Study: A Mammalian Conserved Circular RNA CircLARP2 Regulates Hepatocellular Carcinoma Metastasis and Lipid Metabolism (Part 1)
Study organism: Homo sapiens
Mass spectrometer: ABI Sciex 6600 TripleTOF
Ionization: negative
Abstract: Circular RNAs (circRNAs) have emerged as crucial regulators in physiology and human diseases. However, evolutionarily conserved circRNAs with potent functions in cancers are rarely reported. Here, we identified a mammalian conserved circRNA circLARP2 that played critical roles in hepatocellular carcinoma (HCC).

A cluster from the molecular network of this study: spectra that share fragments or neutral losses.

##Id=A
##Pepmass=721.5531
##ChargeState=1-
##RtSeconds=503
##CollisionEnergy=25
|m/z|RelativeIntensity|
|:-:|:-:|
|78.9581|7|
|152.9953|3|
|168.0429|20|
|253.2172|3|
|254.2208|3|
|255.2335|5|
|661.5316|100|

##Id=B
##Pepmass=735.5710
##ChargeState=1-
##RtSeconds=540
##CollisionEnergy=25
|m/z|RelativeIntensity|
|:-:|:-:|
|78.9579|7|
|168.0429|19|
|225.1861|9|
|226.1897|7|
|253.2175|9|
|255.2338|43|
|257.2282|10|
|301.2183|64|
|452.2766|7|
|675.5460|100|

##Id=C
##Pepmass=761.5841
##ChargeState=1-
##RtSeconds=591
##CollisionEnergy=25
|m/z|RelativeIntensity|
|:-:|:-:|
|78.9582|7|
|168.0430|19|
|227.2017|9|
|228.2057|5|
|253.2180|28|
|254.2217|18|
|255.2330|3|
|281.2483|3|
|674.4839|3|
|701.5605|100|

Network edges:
B = A +CH2 (14.0179)
C = A +C3H4 (40.0310)

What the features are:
B: sphingomyelin; SM 33:0;O2; C38H79N2O6P; [M+HCOO]-. Only the total of carbons and double bonds is known.
A: SM 32:0;O2, C37H77N2O6P, [M+HCOO]-; sphingomyelin by its class-specific fragments.
C: Lipid: SM 35:1;O2 (C40H81N2O6P, [M+HCOO]-).
